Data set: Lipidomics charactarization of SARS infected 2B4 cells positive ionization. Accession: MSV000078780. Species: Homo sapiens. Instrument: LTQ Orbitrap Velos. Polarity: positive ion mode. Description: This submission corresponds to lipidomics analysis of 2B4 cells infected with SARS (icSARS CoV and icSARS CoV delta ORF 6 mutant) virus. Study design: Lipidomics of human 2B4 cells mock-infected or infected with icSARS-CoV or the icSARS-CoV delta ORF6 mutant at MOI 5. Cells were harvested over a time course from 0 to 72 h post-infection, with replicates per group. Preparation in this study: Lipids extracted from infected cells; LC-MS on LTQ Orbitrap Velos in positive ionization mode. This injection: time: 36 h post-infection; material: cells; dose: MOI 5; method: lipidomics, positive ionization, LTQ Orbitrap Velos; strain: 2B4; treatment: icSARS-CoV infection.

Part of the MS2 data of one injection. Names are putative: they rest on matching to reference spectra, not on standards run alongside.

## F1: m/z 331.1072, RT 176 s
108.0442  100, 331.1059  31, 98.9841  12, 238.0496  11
Likely formula C20H14N2O3 ([M+H]+, ion C20H15N2O3+).
Assigned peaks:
  m/z 108.0442 C6H6NO+
  m/z 238.0496 C14H8NO3+ (loss of C6H7N)
  m/z 331.1059 precursor

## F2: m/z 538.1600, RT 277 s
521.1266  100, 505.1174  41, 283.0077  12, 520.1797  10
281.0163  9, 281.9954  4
Formula only (level 4): ion C28H21FN7O4+; adduct uncertain.
Assigned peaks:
  m/z 505.1174 C28H16FN5O4+•

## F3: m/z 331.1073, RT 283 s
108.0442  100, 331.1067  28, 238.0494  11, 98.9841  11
Likely formula C20H14N2O3 ([M+H]+, ion C20H15N2O3+).
Assigned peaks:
  m/z 108.0442 C6H6NO+
  m/z 238.0494 C14H8NO3+ (loss of C6H7N)
  m/z 331.1067 precursor

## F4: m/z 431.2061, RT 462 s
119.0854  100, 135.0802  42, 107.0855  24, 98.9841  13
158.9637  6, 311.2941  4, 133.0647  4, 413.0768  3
Ion formula C24H31O7+; adduct and structure open.
Assigned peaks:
  m/z 107.0855 C8H11+
  m/z 119.0854 C9H11+
  m/z 135.0802 C9H11O+

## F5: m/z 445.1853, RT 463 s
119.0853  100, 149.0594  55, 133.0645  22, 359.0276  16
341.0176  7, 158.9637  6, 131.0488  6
Likely formula C24H28O8 ([M+H]+, ion C24H29O8+).
Assigned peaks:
  m/z 119.0853 C9H11+
  m/z 131.0488 C9H7O+
  m/z 133.0645 C9H9O+
  m/z 149.0594 C9H9O2+

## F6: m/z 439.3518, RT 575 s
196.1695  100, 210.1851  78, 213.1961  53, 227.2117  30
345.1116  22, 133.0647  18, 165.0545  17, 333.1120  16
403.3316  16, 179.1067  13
Ion formula C25H47N2O4+; adduct and structure open.
Assigned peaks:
  m/z 133.0647 C9H9O+
  m/z 165.0545 C9H9O3+
  m/z 179.1067 C11H15O2+
  m/z 196.1695 C12H22NO+
  m/z 210.1851 C13H24NO+
  m/z 213.1961 C12H25N2O+
  m/z 227.2117 C13H27N2O+
  m/z 403.3316 C25H43N2O2+ (loss of 2 H2O)

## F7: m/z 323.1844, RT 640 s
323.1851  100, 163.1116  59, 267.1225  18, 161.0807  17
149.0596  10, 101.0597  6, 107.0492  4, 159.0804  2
Tentative composition C18H27O5+.
Assigned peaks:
  m/z 101.0597 C5H9O2+
  m/z 107.0492 C7H7O+
  m/z 149.0596 C9H9O2+ (loss of C9H18O3)
  m/z 161.0807 C7H13O4+ (loss of C11H14O)
  m/z 163.1116 C11H15O+ (loss of C7H12O4)
  m/z 267.1225 C14H19O5+ (loss of C4H8)
  m/z 323.1851 precursor
Possible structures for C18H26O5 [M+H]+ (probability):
  CC(C)(C)c1cc(CCC(=O)OCC2(CO)COC2)ccc1O (in silico): 14%
  something else: 86%

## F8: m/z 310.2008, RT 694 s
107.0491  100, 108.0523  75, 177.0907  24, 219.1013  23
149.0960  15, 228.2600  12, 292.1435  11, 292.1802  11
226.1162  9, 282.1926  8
Likely formula C17H24O4 ([M+NH4]+, ion C17H28NO4+).
Assigned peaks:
  m/z 107.0491 C7H7O+
  m/z 149.0960 C10H13O+ (loss of C7H15NO3)
  m/z 177.0907 C11H13O2+ (loss of C6H15NO2)

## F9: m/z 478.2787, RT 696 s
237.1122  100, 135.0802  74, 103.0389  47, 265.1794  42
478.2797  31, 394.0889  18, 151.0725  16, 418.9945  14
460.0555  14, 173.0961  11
Likely formula C26H36O7 ([M+NH4]+, ion C26H40NO7+). Class: Benzene and substituted derivatives.
Assigned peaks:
  m/z 103.0389 C4H7O3+
  m/z 135.0802 C9H11O+
  m/z 173.0961 C12H13O+
  m/z 237.1122 C13H17O4+
  m/z 265.1794 C16H25O3+
  m/z 478.2797 precursor
Possible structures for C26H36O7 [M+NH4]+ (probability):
  CCCCOCC(O)COc1ccc(C(C)(C)c2ccc(OCC(O)COC=O)cc2)cc1 (in silico): 16%
  CC(C)COCC(O)COc1ccc(C(C)(C)c2ccc(OCC(O)COC=O)cc2)cc1 (in silico): 5%
  something else: 79%

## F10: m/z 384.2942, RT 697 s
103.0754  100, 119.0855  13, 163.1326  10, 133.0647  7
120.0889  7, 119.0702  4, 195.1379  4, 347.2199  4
Likely formula C18H38O7 ([M+NH4]+, ion C18H42NO7+). Class: Organooxygen compounds.
Assigned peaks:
  m/z 103.0754 C5H11O2+
  m/z 119.0702 C5H11O3+
  m/z 119.0855 C9H11+
  m/z 133.0647 C9H9O+
  m/z 163.1326 C8H19O3+
  m/z 195.1379 C12H19O2+ (loss of C6H23NO5)
Possible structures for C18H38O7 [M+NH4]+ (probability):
  CCCCOCCOCCOCOCOCCOCCOCCCC (in silico): 19%
  something else: 81%

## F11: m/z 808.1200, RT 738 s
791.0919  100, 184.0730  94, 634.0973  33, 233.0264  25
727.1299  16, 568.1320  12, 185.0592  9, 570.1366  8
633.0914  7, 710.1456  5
Not annotated.

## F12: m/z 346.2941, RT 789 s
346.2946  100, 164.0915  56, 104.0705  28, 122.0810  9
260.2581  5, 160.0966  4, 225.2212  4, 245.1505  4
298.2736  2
Ion formula C19H40NO4+; adduct and structure open.
Assigned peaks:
  m/z 104.0705 C4H10NO2+
  m/z 122.0810 C4H12NO3+
  m/z 160.0966 C7H14NO3+ (loss of C12H26O)
  m/z 164.0915 C6H14NO4+ (loss of C13H26)
  m/z 225.2212 C15H29O+ (loss of C4H11NO3)
  m/z 260.2581 C15H34NO2+ (loss of C4H6O2)
  m/z 346.2946 precursor

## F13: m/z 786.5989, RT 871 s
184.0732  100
Ion formula C44H85NO8P+; adduct and structure open. Class: Glycerophospholipids.
Assigned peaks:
  m/z 184.0732 C5H15NO4P+

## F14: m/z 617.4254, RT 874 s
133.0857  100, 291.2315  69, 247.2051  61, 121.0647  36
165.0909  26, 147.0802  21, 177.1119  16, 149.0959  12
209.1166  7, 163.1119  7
Nonoxynol-9, C33H60O10, [M+H]+, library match (level 2). SMILES CCCCCCCCCc1ccc(OCCOCCOCCOCCOCCOCCOCCOCCOCCO)cc1 Stereochemistry is not determined. (Benzenoids > Phenol ethers).
Assigned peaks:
  m/z 121.0647 C8H9O+
  m/z 133.0857 C6H13O3+
  m/z 147.0802 C10H11O+
  m/z 149.0959 C10H13O+
  m/z 165.0909 C10H13O2+
  m/z 177.1119 C8H17O4+
  m/z 247.2051 C17H27O+
  m/z 291.2315 C19H31O2+

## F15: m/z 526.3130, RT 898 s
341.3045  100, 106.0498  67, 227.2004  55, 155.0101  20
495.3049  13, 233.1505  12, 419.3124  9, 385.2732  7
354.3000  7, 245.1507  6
C24H48NO9P, [M+H]+: LPS 18:0 or an isomer (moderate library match). Class: lysophosphatidylserine.
Assigned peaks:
  m/z 106.0498 C3H8NO3+
  m/z 155.0101 C3H8O5P+
  m/z 341.3045 C21H41O3+ (loss of C3H8NO6P)
  m/z 354.3000 C21H40NO3+ (loss of C3H9O6P)

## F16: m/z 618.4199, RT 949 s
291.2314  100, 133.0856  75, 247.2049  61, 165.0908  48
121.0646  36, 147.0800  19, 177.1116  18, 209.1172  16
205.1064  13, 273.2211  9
Likely formula C32H56O10 ([M+NH4]+, ion C32H60NO10+). Class: Benzene and substituted derivatives.
Assigned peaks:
  m/z 121.0646 C8H9O+
  m/z 133.0856 C6H13O3+
  m/z 147.0800 C10H11O+
  m/z 165.0908 C10H13O2+
  m/z 177.1116 C8H17O4+
  m/z 205.1064 C9H17O5+
  m/z 209.1172 C12H17O3+
  m/z 247.2049 C17H27O+
  m/z 273.2211 C19H29O+
  m/z 291.2314 C19H31O2+
Possible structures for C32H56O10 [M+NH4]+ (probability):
  CCCCCCCCCc1ccc(OCCOCCOCCOCCOCCOCCOCCOCCC(=O)O)cc1: 48%
  CCCCCCCCCc1ccc(OCCOCCOCCOCCOCCOCCOCCOCC(=O)OC)cc1: 6%
  something else: 46%

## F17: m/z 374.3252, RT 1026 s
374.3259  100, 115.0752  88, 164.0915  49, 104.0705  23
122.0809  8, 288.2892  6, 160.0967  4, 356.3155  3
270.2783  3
Tentative composition C21H44NO4+.
Assigned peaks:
  m/z 104.0705 C4H10NO2+
  m/z 115.0752 C6H11O2+
  m/z 122.0809 C4H12NO3+
  m/z 160.0967 C7H14NO3+
  m/z 164.0915 C6H14NO4+
  m/z 288.2892 C17H38NO2+ (loss of C4H6O2)
  m/z 374.3259 precursor
Possible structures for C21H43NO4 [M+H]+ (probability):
  CCCCCCCCCCCCCCC[N+](CCO)(CCO)CC(=O)[O-] (in silico): 13%
  something else: 87%

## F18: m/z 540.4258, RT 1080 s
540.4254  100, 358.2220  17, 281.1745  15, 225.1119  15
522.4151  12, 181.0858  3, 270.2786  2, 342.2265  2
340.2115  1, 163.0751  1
Ion formula C31H58NO6+; adduct and structure open. Class: Fatty Acyls.
Assigned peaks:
  m/z 163.0751 C10H11O2+
  m/z 181.0858 C10H13O3+
  m/z 225.1119 C12H17O4+
  m/z 270.2786 C17H36NO+
  m/z 281.1745 C16H25O4+
  m/z 340.2115 C18H30NO5+
  m/z 342.2265 C18H32NO5+ (loss of C13H26O)
  m/z 358.2220 C18H32NO6+ (loss of C13H26)
  m/z 522.4151 C31H56NO5+ (loss of H2O)
  m/z 540.4254 precursor

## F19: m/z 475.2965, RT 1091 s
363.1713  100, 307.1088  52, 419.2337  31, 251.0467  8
Likely formula C28H43O4P ([M+H]+, ion C28H44O4P+). Class: Organic phosphoric acids and derivatives.
Assigned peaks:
  m/z 251.0467 C12H12O4P+
  m/z 307.1088 C16H20O4P+ (loss of C12H24)
  m/z 363.1713 C20H28O4P+ (loss of C8H16)
  m/z 419.2337 C24H36O4P+ (loss of C4H8)
Possible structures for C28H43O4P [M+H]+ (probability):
  bis(2,4-ditert-butylphenyl) hydrogen phosphate, CC(C)(C)c1ccc(OP(=O)(O)Oc2ccc(C(C)(C)C)cc2C(C)(C)C)c(C(C)(C)C)c1: 36%
  something else: 64%

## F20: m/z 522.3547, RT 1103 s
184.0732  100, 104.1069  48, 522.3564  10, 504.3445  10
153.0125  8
lysophosphatidylcholine; LPC 18:1; C26H52NO7P; [M+H]+. Double-bond position and branching are not determined.
Assigned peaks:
  m/z 104.1069 C5H14NO+
  m/z 184.0732 C5H15NO4P+
  m/z 504.3445 C26H51NO6P+ (loss of H2O)
  m/z 522.3564 precursor

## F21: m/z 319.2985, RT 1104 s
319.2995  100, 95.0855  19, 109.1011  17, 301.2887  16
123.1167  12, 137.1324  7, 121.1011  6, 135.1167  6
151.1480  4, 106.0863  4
Ion formula C22H39O+; adduct and structure open. Class: Fatty Acyls.
Assigned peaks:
  m/z 95.0855 C7H11+
  m/z 109.1011 C8H13+
  m/z 121.1011 C9H13+ (loss of C13H26O)
  m/z 123.1167 C9H15+ (loss of C13H24O)
  m/z 135.1167 C10H15+ (loss of C12H24O)
  m/z 137.1324 C10H17+ (loss of C12H22O)
  m/z 151.1480 C11H19+ (loss of C11H20O)
  m/z 301.2887 C22H37+ (loss of H2O)
  m/z 319.2995 precursor

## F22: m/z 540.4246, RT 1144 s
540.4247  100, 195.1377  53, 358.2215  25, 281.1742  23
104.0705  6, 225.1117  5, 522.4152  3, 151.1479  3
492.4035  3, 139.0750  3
Tentative composition C31H58NO6+.
Assigned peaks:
  m/z 104.0705 C4H10NO2+
  m/z 139.0750 C8H11O2+
  m/z 151.1479 C11H19+
  m/z 195.1377 C12H19O2+
  m/z 225.1117 C12H17O4+
  m/z 281.1742 C16H25O4+
  m/z 358.2215 C18H32NO6+ (loss of C13H26)
  m/z 492.4035 C30H54NO4+ (loss of CH4O2)
  m/z 522.4152 C31H56NO5+ (loss of H2O)
  m/z 540.4247 precursor

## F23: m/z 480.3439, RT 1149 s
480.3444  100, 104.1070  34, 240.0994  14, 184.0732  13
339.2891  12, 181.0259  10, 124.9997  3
Likely formula C24H50NO6P ([M+H]+, ion C24H51NO6P+). Class: Glycerophospholipids.
Assigned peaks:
  m/z 104.1070 C5H14NO+
  m/z 124.9997 C2H6O4P+
  m/z 181.0259 C5H10O5P+
  m/z 184.0732 C5H15NO4P+
  m/z 240.0994 C8H19NO5P+
  m/z 339.2891 C21H39O3+ (loss of C3H12NO3P)
  m/z 480.3444 precursor

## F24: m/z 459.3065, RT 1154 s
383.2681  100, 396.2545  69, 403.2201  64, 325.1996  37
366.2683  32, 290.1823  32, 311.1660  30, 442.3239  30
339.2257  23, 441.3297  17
No annotation.

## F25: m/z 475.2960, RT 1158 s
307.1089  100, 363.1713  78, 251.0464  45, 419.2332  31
Likely formula C28H43O4P ([M+H]+, ion C28H44O4P+). Class: Organic phosphoric acids and derivatives.
Assigned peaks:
  m/z 251.0464 C12H12O4P+
  m/z 307.1089 C16H20O4P+ (loss of C12H24)
  m/z 363.1713 C20H28O4P+ (loss of C8H16)
  m/z 419.2332 C24H36O4P+ (loss of C4H8)
Possible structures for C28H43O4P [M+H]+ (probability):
  bis(2,4-ditert-butylphenyl) hydrogen phosphate, CC(C)(C)c1ccc(OP(=O)(O)Oc2ccc(C(C)(C)C)cc2C(C)(C)C)c(C(C)(C)C)c1: 36%
  something else: 64%

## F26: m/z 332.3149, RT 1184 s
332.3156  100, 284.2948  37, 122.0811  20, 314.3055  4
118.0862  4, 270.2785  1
Likely formula C19H41NO3 ([M+H]+, ion C19H42NO3+).
Assigned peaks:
  m/z 118.0862 C5H12NO2+
  m/z 122.0811 C4H12NO3+
  m/z 284.2948 C18H38NO+ (loss of CH4O2)
  m/z 314.3055 C19H40NO2+ (loss of H2O)
  m/z 332.3156 precursor
Possible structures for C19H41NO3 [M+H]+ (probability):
  CCCCCCCCCCCCCCC[N+]([O-])(CCO)CCO (in silico): 20%
  something else: 80%

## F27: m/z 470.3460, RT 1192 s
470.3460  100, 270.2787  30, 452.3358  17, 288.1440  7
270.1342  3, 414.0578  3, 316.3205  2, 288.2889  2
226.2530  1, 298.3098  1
Ion C26H48NO6+; neutral C26H47NO6, RDBE 4; structure open.
Assigned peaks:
  m/z 226.2530 C15H32N+
  m/z 270.1342 C13H20NO5+
  m/z 270.2787 C17H36NO+
  m/z 288.1440 C13H22NO6+ (loss of C13H26)
  m/z 288.2889 C17H38NO2+ (loss of C9H10O4)
  m/z 316.3205 C19H42NO2+ (loss of C7H6O4)
  m/z 452.3358 C26H46NO5+ (loss of H2O)
  m/z 470.3460 precursor

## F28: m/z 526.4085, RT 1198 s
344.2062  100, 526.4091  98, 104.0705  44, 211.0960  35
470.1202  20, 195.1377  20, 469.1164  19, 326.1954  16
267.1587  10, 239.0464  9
Formula C30H55NO6 ([M+H]+), rings plus double bonds: 4. No structure assigned.
Assigned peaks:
  m/z 104.0705 C4H10NO2+
  m/z 195.1377 C12H19O2+
  m/z 211.0960 C11H15O4+
  m/z 267.1587 C15H23O4+
  m/z 326.1954 C17H28NO5+
  m/z 344.2062 C17H30NO6+ (loss of C13H26)
  m/z 526.4091 precursor

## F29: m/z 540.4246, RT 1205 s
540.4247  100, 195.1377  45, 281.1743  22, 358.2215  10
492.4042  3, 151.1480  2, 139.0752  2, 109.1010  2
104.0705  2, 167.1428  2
Tentative composition C31H58NO6+.
Assigned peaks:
  m/z 109.1010 C8H13+
  m/z 139.0752 C8H11O2+
  m/z 151.1480 C11H19+
  m/z 195.1377 C12H19O2+
  m/z 281.1743 C16H25O4+
  m/z 358.2215 C18H32NO6+ (loss of C13H26)
  m/z 492.4042 C30H54NO4+ (loss of CH4O2)
  m/z 540.4247 precursor

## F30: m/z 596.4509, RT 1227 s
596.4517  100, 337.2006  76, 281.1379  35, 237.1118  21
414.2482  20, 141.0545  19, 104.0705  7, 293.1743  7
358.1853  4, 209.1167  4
Ion C34H62NO7+; neutral C34H61NO7, RDBE 5; structure open.
Assigned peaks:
  m/z 104.0705 C4H10NO2+
  m/z 141.0545 C7H9O3+
  m/z 209.1167 C12H17O3+
  m/z 237.1118 C13H17O4+
  m/z 281.1379 C15H21O5+
  m/z 293.1743 C17H25O4+
  m/z 337.2006 C19H29O5+
  m/z 358.1853 C17H28NO7+
  m/z 414.2482 C21H36NO7+ (loss of C13H26)
  m/z 596.4517 precursor

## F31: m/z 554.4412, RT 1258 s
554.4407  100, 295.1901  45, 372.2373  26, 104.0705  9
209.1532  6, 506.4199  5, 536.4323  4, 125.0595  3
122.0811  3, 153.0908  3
Ion formula C32H60NO6+; adduct and structure open.
Assigned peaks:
  m/z 104.0705 C4H10NO2+
  m/z 122.0811 C4H12NO3+
  m/z 125.0595 C7H9O2+
  m/z 153.0908 C9H13O2+
  m/z 209.1532 C13H21O2+
  m/z 295.1901 C17H27O4+
  m/z 372.2373 C19H34NO6+ (loss of C13H26)
  m/z 506.4199 C31H56NO4+ (loss of CH4O2)
  m/z 536.4323 C32H58NO5+ (loss of H2O)
  m/z 554.4407 precursor

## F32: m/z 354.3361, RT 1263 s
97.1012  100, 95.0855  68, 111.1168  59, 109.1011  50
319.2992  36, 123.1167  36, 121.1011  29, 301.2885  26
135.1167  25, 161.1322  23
Ion formula C22H44NO2+; adduct and structure open.
Assigned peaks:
  m/z 95.0855 C7H11+
  m/z 97.1012 C7H13+
  m/z 109.1011 C8H13+
  m/z 111.1168 C8H15+
  m/z 121.1011 C9H13+
  m/z 123.1167 C9H15+
  m/z 135.1167 C10H15+
  m/z 161.1322 C12H17+ (loss of C10H27NO2)
  m/z 301.2885 C22H37+ (loss of 2 H2O + NH3)
  m/z 319.2992 C22H39O+ (loss of H2O + NH3)

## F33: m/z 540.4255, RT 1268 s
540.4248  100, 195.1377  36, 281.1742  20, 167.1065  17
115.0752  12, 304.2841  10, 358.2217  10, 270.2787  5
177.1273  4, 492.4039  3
Tentative composition C31H58NO6+.
Assigned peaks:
  m/z 115.0752 C6H11O2+
  m/z 167.1065 C10H15O2+
  m/z 177.1273 C12H17O+
  m/z 195.1377 C12H19O2+
  m/z 270.2787 C17H36NO+
  m/z 281.1742 C16H25O4+
  m/z 304.2841 C17H38NO3+
  m/z 358.2217 C18H32NO6+ (loss of C13H26)
  m/z 492.4039 C30H54NO4+ (loss of CH4O2)
  m/z 540.4248 precursor

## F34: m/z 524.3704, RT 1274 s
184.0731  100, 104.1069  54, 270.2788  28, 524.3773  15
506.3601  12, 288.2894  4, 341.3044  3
Lipid: LPC 18:0 (C26H54NO7P, [M+H]+).
Assigned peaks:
  m/z 104.1069 C5H14NO+
  m/z 184.0731 C5H15NO4P+
  m/z 270.2788 C17H36NO+
  m/z 506.3601 C26H53NO6P+ (loss of H2O)

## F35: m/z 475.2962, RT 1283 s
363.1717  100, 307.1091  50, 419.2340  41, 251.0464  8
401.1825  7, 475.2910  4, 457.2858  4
Likely formula C28H43O4P ([M+H]+, ion C28H44O4P+). Class: Organic phosphoric acids and derivatives.
Assigned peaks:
  m/z 251.0464 C12H12O4P+
  m/z 307.1091 C16H20O4P+ (loss of C12H24)
  m/z 363.1717 C20H28O4P+ (loss of C8H16)
  m/z 419.2340 C24H36O4P+ (loss of C4H8)
Possible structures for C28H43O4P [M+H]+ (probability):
  bis(2,4-ditert-butylphenyl) hydrogen phosphate, CC(C)(C)c1ccc(OP(=O)(O)Oc2ccc(C(C)(C)C)cc2C(C)(C)C)c(C(C)(C)C)c1: 35%
  something else: 65%

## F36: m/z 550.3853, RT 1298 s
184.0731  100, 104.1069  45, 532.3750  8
Lipid: LPC 20:1 (C28H56NO7P, [M+H]+). Double-bond position and branching are not determined.
Assigned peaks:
  m/z 104.1069 C5H14NO+
  m/z 184.0731 C5H15NO4P+
  m/z 532.3750 C28H55NO6P+ (loss of H2O)

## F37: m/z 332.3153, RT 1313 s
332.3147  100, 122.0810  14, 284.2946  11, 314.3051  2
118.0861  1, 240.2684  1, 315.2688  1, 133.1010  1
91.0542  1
Tentative composition C19H42NO3+.
Assigned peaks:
  m/z 118.0861 C5H12NO2+
  m/z 122.0810 C4H12NO3+
  m/z 133.1010 C10H13+ (loss of C9H29NO3)
  m/z 240.2684 C16H34N+ (loss of C3H8O3)
  m/z 284.2946 C18H38NO+ (loss of CH4O2)
  m/z 314.3051 C19H40NO2+ (loss of H2O)
  m/z 332.3147 precursor

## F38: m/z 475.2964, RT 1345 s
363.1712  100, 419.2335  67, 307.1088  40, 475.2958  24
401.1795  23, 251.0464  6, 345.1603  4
Likely formula C28H43O4P ([M+H]+, ion C28H44O4P+). Class: Organic phosphoric acids and derivatives.
Assigned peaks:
  m/z 251.0464 C12H12O4P+
  m/z 307.1088 C16H20O4P+ (loss of C12H24)
  m/z 363.1712 C20H28O4P+ (loss of C8H16)
  m/z 419.2335 C24H36O4P+ (loss of C4H8)
  m/z 475.2958 precursor
Possible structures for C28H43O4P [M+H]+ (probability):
  bis(2,4-ditert-butylphenyl) hydrogen phosphate, CC(C)(C)c1ccc(OP(=O)(O)Oc2ccc(C(C)(C)C)cc2C(C)(C)C)c(C(C)(C)C)c1: 35%
  something else: 65%
